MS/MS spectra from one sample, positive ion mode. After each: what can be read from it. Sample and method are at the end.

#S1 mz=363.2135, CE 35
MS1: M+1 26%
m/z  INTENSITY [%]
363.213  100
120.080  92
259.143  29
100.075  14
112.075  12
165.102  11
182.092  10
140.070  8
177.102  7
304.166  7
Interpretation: C17H27N6O3+; most likely C17H26N6O3 as [M+H]+. No structure assigned. Confidence 0.93. tR 456 s.
Peak assignments: 100.075 C5H10NO+; 112.075 C6H10NO+; 120.080 C8H10N+; 140.070 C7H10NO2+; 165.102 C9H13N2O+; 177.102 C10H13N2O+; 182.092 C8H12N3O2+; 259.143 C15H19N2O2+; 363.213 C17H27N6O3+ precursor
Structure candidates for C17H26N6O3 [M+H]+, most likely first: NC(=O)C(Cc1ccccc1)NC(=O)CNC(=O)CCCCN=C(N)N (in silico) (20%); other (80%)

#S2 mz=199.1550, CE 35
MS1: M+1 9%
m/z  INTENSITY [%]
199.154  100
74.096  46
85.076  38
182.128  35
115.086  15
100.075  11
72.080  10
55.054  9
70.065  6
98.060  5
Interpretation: C9H19N4O+; most likely C9H18N4O as [M+H]+. No structure assigned. Confidence 0.75. tR 467 s.
Peak assignments: 55.054 C4H7+; 70.065 C4H8N+; 72.080 C4H10N+; 74.096 C4H12N+; 85.076 C4H9N2+; 98.060 C5H8NO+; 100.075 C5H10NO+ (loss of C4H9N3); 115.086 C5H11N2O+ (loss of C4H8N2); 182.128 C9H16N3O+ (loss of NH3); 199.154 C9H19N4O+ precursor

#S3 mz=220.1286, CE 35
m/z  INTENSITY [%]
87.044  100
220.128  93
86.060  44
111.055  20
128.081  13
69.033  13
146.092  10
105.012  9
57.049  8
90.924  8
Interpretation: C8H18N3O4+; most likely C8H17N3O4 as [M+H]+. No structure assigned. Confidence 0.99. tR 470 s.
Peak assignments: 69.033 C4H5O+; 86.060 C4H8NO+; 87.044 C4H7O2+; 111.055 C5H7N2O+; 128.081 C5H10N3O+ (loss of C3H8O3); 146.092 C5H12N3O2+ (loss of C3H6O2); 220.128 C8H18N3O4+ precursor
Structure candidates for C8H17N3O4 [M+H]+, most likely first: NC(N)=NCCCC(=O)OCC(O)CO (in silico) (19%); NC(N)=NCCCC(=O)OC(CO)CO (in silico) (4%); other (77%)

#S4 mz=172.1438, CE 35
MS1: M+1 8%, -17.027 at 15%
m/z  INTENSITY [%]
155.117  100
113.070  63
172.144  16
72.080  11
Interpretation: C8H18N3O+; most likely C8H17N3O as [M+H]+. No structure assigned. Confidence 0.99. tR 493 s.
Peak assignments: 72.080 C4H10N+; 113.070 C5H9N2O+ (loss of C3H9N); 155.117 C8H15N2O+ (loss of NH3); 172.144 C8H18N3O+ precursor

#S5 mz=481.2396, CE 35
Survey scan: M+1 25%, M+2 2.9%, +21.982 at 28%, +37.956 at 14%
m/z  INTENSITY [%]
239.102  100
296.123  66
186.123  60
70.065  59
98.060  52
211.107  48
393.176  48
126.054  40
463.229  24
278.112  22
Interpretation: C21H33N6O7+; most likely C21H32N6O7 as [M+H]+. No structure assigned. Confidence 0.91. tR 496 s.
Peak assignments: 70.065 C4H8N+; 98.060 C5H8NO+; 126.054 C6H8NO2+; 186.123 C8H16N3O2+; 211.107 C10H15N2O3+; 239.102 C11H15N2O4+; 278.112 C13H16N3O4+; 296.123 C13H18N3O5+; 463.229 C21H31N6O6+ (loss of H2O)
Structure candidates for C21H32N6O7 [M+H]+, most likely first: CC(NC(=O)C1CCCN1C(=O)CNC(=O)C1CC(O)CN1C(=O)C1CCCN1C=O)C(N)=O (in silico) (22%); other (78%)

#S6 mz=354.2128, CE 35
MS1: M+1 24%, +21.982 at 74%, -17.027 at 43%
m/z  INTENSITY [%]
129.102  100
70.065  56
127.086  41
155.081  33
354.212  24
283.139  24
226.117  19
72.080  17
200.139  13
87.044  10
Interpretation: C16H28N5O4+; most likely C16H27N5O4 as [M+H]+. No structure assigned. Confidence 0.93. tR 506 s.
Peak assignments: 70.065 C4H8N+; 72.080 C4H10N+; 87.044 C4H7O2+; 127.086 C6H11N2O+; 129.102 C6H13N2O+; 155.081 C7H11N2O2+; 200.139 C9H18N3O2+; 226.117 C10H16N3O3+; 283.139 C12H19N4O4+ (loss of C4H9N); 354.212 C16H28N5O4+ precursor
Structure candidates for C16H27N5O4 [M+H]+, most likely first: CC(NC(=O)C1CCCN1C(=O)CN)C(=O)NCC(=O)N1CCCC1 (in silico) (9%); CNC(=O)C1CCCN1C(=O)C(C)NC(=O)C1CCCN1C(=O)CN (in silico) (3%); other (88%)

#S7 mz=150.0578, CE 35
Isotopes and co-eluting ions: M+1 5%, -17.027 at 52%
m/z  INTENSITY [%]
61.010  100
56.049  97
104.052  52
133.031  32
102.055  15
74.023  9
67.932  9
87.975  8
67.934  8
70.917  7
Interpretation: Methionine, C5H11NO2S, [M+H]+, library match (level 2). SMILES CSCCC(N)C(=O)O. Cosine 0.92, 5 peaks. tR 528 s.
Peak assignments: 56.049 C3H6N+ (loss of C2H6O2S); 61.010 C2H5S+ (loss of C3H7NO2); 102.055 C4H8NO2+ (loss of CH4S); 104.052 C4H10NS+ (loss of CH2O2); 133.031 C5H9O2S+ (loss of NH3)

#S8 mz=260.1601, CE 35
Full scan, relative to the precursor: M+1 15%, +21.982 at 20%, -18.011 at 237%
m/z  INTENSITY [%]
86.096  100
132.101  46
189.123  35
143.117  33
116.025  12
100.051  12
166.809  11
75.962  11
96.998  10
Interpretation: C11H22N3O4+; most likely C11H21N3O4 as [M+H]+. No structure assigned. Confidence 0.95. tR 529 s.
Peak assignments: 86.096 C5H12N+; 100.051 C3H6N3O+; 132.101 C6H14NO2+; 143.117 C7H15N2O+; 189.123 C8H17N2O3+ (loss of C3H5NO)
Structure candidates for C11H21N3O4 [M+H]+, most likely first: Ala-Gly-Leu, CC(C)CC(NC(=O)CNC(=O)C(C)N)C(=O)O (45%); Ala-Gly-Ile, CCC(C)C(NC(=O)CNC(=O)C(C)N)C(=O)O (7%); other (48%)

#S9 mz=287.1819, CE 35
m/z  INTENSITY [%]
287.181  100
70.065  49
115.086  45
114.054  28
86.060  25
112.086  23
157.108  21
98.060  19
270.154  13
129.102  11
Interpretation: C11H23N6O3+; most likely C11H22N6O3 as [M+H]+. No structure assigned. Confidence 0.98. tR 537 s.
Peak assignments: 70.065 C4H8N+; 86.060 C4H8NO+; 98.060 C5H8NO+; 112.086 C5H10N3+; 114.054 C5H8NO2+; 115.086 C5H11N2O+; 129.102 C6H13N2O+; 157.108 C6H13N4O+; 270.154 C11H20N5O3+ (loss of NH3); 287.181 C11H23N6O3+ precursor

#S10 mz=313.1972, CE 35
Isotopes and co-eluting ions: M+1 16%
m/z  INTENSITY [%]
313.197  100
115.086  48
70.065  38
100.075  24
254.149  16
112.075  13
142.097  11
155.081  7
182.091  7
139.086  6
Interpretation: C13H25N6O3+; most likely C13H24N6O3 as [M+H]+. No structure assigned. Likely class: Carboxylic acids and derivatives. Confidence 0.94. tR 542 s.
Peak assignments: 70.065 C4H8N+; 100.075 C5H10NO+; 112.075 C6H10NO+; 115.086 C5H11N2O+; 139.086 C7H11N2O+; 142.097 C6H12N3O+; 155.081 C7H11N2O2+; 182.091 C8H12N3O2+; 254.149 C12H20N3O3+ (loss of CH5N3); 313.197 C13H25N6O3+ precursor
Structure candidates for C13H24N6O3 [M+H]+, most likely first: NC(=O)C1CCCN1C(=O)CNC(=O)CCCCN=C(N)N (in silico) (22%); other (78%)

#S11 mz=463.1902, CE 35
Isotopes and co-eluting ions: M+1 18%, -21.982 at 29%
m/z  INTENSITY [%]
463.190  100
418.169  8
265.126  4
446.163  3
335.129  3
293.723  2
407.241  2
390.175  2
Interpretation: Level 4: C19H31N2O11+. tR 544 s.
Peak assignments: 265.126 C11H21O7+; 335.129 C9H23N2O11+; 390.175 C17H28NO9+ (loss of C2H3NO2); 418.169 C18H28NO10+ (loss of CH3NO); 446.163 C19H28NO11+ (loss of NH3); 463.190 C19H31N2O11+ precursor

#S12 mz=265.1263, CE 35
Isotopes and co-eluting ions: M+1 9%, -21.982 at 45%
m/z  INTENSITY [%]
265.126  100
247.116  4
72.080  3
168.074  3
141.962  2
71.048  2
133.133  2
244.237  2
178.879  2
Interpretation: C10H18N4NaO3+; most likely C10H18N4O3 as [M+Na]+. No structure assigned. This ion alone may not settle the call. Confidence 0.93. tR 549 s.
Peak assignments: 71.048 C4H7O+; 72.080 C4H10N+; 133.133 C6H17N2O+; 168.074 C5H11N3NaO2+ (loss of C5H7NO); 247.116 C10H16N4NaO2+ (loss of H2O); 265.126 C10H18N4NaO3+ precursor

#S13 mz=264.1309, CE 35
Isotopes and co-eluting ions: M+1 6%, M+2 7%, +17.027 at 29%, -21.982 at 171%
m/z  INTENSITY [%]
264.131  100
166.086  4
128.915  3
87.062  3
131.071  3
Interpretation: C11H19N3NaO3+; most likely C11H19N3O3 as [M+Na]+. No structure assigned. This ion alone may not settle the call. Confidence 0.93. tR 555 s.
Peak assignments: 166.086 C9H12NO2+ (loss of C2H7N2NaO); 264.131 C11H19N3NaO3+ precursor

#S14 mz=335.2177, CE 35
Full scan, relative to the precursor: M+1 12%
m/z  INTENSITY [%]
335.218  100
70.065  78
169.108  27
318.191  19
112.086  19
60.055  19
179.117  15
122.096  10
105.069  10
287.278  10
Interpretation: C16H27N6O2+; most likely C16H26N6O2 as [M+H]+. No structure assigned. Confidence 0.96. tR 564 s.
Peak assignments: 70.065 C4H8N+; 105.069 C8H9+; 112.086 C5H10N3+; 122.096 C8H12N+; 169.108 C7H13N4O+; 179.117 C10H15N2O+; 318.191 C16H24N5O2+ (loss of NH3); 335.218 C16H27N6O2+ precursor
Structure candidates for C16H26N6O2 [M+H]+, most likely first: NC(N)=NCCCC(N)C(=O)NCC(=O)NCCc1ccccc1 (in silico) (22%); other (78%)

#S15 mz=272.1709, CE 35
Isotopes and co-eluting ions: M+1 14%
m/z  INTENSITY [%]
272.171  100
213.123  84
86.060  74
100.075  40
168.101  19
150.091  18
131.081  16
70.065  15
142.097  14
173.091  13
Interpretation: C11H22N5O3+; most likely C11H21N5O3 as [M+H]+. No structure assigned. Confidence 0.97. tR 564 s.
Peak assignments: 70.065 C4H8N+; 86.060 C4H8NO+; 100.075 C5H10NO+; 131.081 C5H11N2O2+; 142.097 C6H12N3O+; 150.091 C9H12NO+; 168.101 C9H14NO2+; 173.091 C7H13N2O3+ (loss of C4H9N3); 213.123 C10H17N2O3+ (loss of CH5N3); 272.171 C11H22N5O3+ precursor

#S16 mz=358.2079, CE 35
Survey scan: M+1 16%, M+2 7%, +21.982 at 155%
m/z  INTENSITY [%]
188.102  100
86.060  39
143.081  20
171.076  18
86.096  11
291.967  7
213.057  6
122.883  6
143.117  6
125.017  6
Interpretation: C15H28N5O5+; most likely C15H27N5O5 as [M+H]+. No structure assigned. Likely class: Carboxylic acids and derivatives. Confidence 0.98. tR 574 s.
Peak assignments: 86.060 C4H8NO+; 86.096 C5H12N+; 143.081 C6H11N2O2+; 143.117 C7H15N2O+; 171.076 C7H11N2O3+; 188.102 C7H14N3O3+
Structure candidates for C15H27N5O5 [M+H]+, most likely first: CC(C)CC(NC(=O)CN)C(=O)N1CC(O)CC1C(=O)NCC(N)=O (in silico) (13%); other (87%)

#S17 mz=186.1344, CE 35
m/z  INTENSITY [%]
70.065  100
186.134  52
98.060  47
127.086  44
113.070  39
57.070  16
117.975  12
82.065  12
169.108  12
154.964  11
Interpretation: C7H16N5O+; most likely C7H15N5O as [M+H]+. No structure assigned. Confidence 0.76. tR 577 s.
Peak assignments: 57.070 C4H9+; 70.065 C4H8N+; 82.065 C5H8N+; 98.060 C5H8NO+ (loss of C2H8N4); 113.070 C5H9N2O+ (loss of C2H7N3); 127.086 C6H11N2O+ (loss of CH5N3); 169.108 C7H13N4O+ (loss of NH3); 186.134 C7H16N5O+ precursor
Structure candidates for C7H15N5O [M+H]+, most likely first: NC(N)=NCCCC1NCNC1=O (in silico) (7%); C=NC(=O)C(N)CCCN=C(N)N (in silico) (6%); other (87%)

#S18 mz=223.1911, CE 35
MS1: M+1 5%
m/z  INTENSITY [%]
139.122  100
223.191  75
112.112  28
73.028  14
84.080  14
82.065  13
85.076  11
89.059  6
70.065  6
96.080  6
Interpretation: C12H23N4+; most likely C12H22N4 as [M+H]+. No structure assigned. Confidence 0.91. tR 582 s.
Peak assignments: 70.065 C4H8N+; 82.065 C5H8N+; 84.080 C5H10N+; 85.076 C4H9N2+; 96.080 C6H10N+; 112.112 C7H14N+; 139.122 C8H15N2+ (loss of C4H8N2); 223.191 C12H23N4+ precursor
Structure candidates for C12H22N4 [M+H]+, most likely first: CC(C)(C#N)NCCCCNC(C)(C)C#N (36%); CC1CN(CCCCC2(C)CN=CN2)C=N1 (6%); CN1C=CN(CCCCN2C=CN(C)C2)C1 (4%); other (54%)

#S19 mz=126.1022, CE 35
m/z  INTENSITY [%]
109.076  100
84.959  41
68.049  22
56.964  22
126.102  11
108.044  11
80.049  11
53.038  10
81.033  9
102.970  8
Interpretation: C6H12N3+; most likely C6H11N3 as [M+H]+. No structure assigned. Confidence 1.00. tR 591 s.
Peak assignments: 53.038 C4H5+ (loss of C2H7N3); 68.049 C4H6N+ (loss of C2H6N2); 80.049 C5H6N+ (loss of CH6N2); 109.076 C6H9N2+ (loss of NH3); 126.102 C6H12N3+ precursor
Structure candidates for C6H11N3 [M+H]+, most likely first: 1-Methylhistamine, Cn1cnc(CCN)c1 (17%); 4-Methylhistamine, Cc1[nH]cnc1CCN (14%); 2-(2-methyl-1H-imidazol-5-yl)ethanamine, Cc1ncc(CCN)[nH]1 (10%); other (59%)

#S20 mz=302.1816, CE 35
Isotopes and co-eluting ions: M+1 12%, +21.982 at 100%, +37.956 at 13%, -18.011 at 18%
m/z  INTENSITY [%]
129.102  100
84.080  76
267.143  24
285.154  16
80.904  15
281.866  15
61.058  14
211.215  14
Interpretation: Composition C12H24N5O4+; not identified further. This ion alone may not settle the call. Confidence 0.94. tR 597 s.
Peak assignments: 84.080 C5H10N+; 129.102 C6H13N2O+; 267.143 C12H19N4O3+ (loss of H2O + NH3); 285.154 C12H21N4O4+ (loss of NH3)

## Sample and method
Organism or sample type: Homo sapiens
MS platform: Obitrap ID-X Tribrid
This injection: clinical group: deceased body donor; decomposition stage: Fresh; method: HILIC, positive ESI, metabolomics; time: 2-10 days (fresh, pre-placement); material: tibial bone
Study: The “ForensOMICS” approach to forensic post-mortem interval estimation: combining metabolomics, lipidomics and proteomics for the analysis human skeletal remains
